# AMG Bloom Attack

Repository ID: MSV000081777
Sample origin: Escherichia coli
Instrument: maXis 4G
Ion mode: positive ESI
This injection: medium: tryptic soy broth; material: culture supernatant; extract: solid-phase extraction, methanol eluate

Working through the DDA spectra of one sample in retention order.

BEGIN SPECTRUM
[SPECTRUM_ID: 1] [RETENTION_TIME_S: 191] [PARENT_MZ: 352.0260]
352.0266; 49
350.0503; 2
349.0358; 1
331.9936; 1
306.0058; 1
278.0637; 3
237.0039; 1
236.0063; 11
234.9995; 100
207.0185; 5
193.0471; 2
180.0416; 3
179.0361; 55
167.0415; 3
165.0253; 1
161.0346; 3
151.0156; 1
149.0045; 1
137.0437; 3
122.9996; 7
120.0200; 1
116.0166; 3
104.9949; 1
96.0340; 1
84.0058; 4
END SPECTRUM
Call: No confident match or formula.

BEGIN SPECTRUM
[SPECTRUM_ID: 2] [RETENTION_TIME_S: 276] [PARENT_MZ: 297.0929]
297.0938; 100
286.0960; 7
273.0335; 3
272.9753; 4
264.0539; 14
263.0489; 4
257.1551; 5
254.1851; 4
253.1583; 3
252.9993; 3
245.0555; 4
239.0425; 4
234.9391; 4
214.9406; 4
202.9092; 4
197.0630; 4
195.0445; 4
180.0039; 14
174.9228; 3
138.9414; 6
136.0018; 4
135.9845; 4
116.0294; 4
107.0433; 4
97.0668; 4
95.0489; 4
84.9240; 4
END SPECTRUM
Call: Unassigned.

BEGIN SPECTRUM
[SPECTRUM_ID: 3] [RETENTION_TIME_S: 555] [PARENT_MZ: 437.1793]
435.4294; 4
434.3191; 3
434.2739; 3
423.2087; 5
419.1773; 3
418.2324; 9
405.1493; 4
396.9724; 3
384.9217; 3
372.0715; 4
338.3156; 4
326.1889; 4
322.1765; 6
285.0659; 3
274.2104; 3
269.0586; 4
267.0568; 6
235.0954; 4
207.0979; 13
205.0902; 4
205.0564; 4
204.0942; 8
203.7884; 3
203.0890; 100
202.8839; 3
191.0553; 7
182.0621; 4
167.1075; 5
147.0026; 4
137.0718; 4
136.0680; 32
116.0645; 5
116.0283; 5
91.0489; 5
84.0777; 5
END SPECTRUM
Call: Unassigned.

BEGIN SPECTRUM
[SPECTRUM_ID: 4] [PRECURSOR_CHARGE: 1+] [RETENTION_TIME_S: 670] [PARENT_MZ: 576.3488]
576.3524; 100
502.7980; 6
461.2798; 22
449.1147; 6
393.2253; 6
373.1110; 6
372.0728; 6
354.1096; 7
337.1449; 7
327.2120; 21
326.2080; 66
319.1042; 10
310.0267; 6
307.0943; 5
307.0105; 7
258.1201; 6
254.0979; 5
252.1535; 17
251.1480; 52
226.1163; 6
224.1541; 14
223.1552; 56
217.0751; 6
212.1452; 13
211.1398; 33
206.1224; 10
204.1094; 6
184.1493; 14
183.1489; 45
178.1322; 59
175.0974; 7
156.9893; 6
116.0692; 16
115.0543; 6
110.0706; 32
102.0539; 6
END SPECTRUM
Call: Ion C28H46N7O6+, likely [M+H]+ of C28H45N7O6; structure open. Likely class: Polypeptides.
Peak assignments: 102.0539: C4H8NO2+; 110.0706: C5H8N3+; 115.0543: C9H7+; 156.9893: C4HN2O5+; 178.1322: C10H16N3+; 183.1489: C10H19N2O+; 204.1094: C6H14N5O3+; 206.1224: C6H16N5O3+; 211.1398: C6H19N4O4+; 217.0751: C15H9N2+; 258.1201: C9H16N5O4+; 319.1042: C14H15N4O5+; 576.3524: C28H46N7O6+ precursor
Chance of each structure for C28H45N7O6 [M+H]+: CC(C)CC(NC(=O)C1CCCN1C(=O)C(CC(C)C)NC(=O)C(N)Cc1cnc[nH]1)C(=O)N1CCCC1C(=O)O (13%); CCC(C)C(NC(=O)C1CCCN1C(=O)C(NC(=O)C(N)Cc1cnc[nH]1)C(C)CC)C(=O)N1CCCC1C(=O)O (in silico) (4%); CCC(C)C(NC(=O)C(N)Cc1cnc[nH]1)C(=O)N1CCCC1C(=O)NC(CC(C)C)C(=O)N1CCCC1C(=O)O (in silico) (3%); not listed (80%)
